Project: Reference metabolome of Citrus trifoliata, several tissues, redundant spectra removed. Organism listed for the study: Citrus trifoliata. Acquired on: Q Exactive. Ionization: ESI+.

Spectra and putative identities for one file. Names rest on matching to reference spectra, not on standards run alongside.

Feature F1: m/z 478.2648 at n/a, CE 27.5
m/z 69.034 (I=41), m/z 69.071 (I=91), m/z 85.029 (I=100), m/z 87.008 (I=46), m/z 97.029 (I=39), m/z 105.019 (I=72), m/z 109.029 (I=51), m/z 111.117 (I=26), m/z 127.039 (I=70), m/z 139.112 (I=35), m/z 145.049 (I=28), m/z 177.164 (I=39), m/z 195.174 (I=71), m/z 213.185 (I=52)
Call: Ion C22H40NO10+, likely [M+NH4]+ of C22H36O10; structure open.
Peaks: 213.185 = C13H25O2+; 195.174 = C13H23O+; 177.164 = C13H21+; 145.049 = C6H9O4+; 139.112 = C9H15O+; 127.039 = C6H7O3+; 111.117 = C8H15+; 109.029 = C6H5O2+; 105.019 = C3H5O4+; 97.029 = C5H5O2+; 87.008 = C3H3O3+; 85.029 = C4H5O2+; 69.071 = C5H9+; 69.034 = C4H5O+

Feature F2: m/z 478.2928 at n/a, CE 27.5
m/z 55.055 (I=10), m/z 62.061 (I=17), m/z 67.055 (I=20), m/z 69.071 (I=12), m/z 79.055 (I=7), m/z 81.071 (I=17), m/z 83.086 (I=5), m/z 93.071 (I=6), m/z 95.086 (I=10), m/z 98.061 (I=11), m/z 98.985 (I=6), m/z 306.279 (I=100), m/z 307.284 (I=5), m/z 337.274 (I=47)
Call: Level 3: LPE 18:2 | C23H44NO7P | [M+H]+. Double-bond position and branching are not determined.
Peaks: 337.274 = C21H37O3+; 306.279 = C20H36NO+; 98.985 = H4O4P+; 98.061 = C5H8NO+; 95.086 = C7H11+; 93.071 = C7H9+; 83.086 = C6H11+; 81.071 = C6H9+; 79.055 = C6H7+; 69.071 = C5H9+; 67.055 = C5H7+; 62.061 = C2H8NO+; 55.055 = C4H7+

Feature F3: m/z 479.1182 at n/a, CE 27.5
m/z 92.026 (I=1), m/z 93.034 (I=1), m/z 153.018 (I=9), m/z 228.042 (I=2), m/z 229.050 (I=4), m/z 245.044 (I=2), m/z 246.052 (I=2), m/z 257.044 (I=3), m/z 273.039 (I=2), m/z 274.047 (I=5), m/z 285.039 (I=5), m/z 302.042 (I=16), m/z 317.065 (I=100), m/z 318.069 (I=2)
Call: [M+H]+ of Isorhamnetin-3-O-glucoside (C22H22O12); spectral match. COc1cc(-c2oc3cc(O)cc(O)c3c(=O)c2OC2OC(CO)C(O)C(O)C2O)ccc1O A positional isomer or stereoisomer could give the same spectrum. Class: Phenylpropanoids and polyketides / Flavonoids.
Peaks: 317.065 = C16H13O7+; 302.042 = C15H10O7+•; 285.039 = C15H9O6+; 273.039 = C14H9O6+; 257.044 = C14H9O5+; 229.050 = C13H9O4+; 153.018 = C7H5O4+

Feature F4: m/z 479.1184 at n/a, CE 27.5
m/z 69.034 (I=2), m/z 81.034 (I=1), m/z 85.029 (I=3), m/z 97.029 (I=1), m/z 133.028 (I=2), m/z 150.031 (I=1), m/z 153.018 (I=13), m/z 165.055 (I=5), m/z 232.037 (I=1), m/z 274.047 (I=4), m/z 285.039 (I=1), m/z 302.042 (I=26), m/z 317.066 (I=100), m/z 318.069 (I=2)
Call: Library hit: Isorhamnetin-3-O-glucoside; C22H22O12; [M+H]+; COc1cc(-c2oc3cc(O)cc(O)c3c(=O)c2OC2OC(CO)C(O)C(O)C2O)ccc1O. Stereochemistry is not determined.
Peaks: 317.066 = C16H13O7+; 302.042 = C15H10O7+•; 285.039 = C15H9O6+; 153.018 = C7H5O4+; 97.029 = C5H5O2+; 85.029 = C4H5O2+

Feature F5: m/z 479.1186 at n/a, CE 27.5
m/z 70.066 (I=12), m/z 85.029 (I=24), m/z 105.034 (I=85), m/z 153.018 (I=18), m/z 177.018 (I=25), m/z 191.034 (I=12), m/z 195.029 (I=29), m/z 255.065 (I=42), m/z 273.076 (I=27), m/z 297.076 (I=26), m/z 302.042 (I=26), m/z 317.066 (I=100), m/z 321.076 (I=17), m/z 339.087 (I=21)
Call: Level 4: C22H23O12+.
Peaks: 339.087 = C19H15O6+; 321.076 = C19H13O5+; 317.066 = C16H13O7+; 302.042 = C15H10O7+•; 297.076 = C17H13O5+; 273.076 = C15H13O5+; 255.065 = C15H11O4+; 195.029 = C9H7O5+; 191.034 = C10H7O4+; 177.018 = C9H5O4+; 153.018 = C7H5O4+; 105.034 = C7H5O+; 85.029 = C4H5O2+
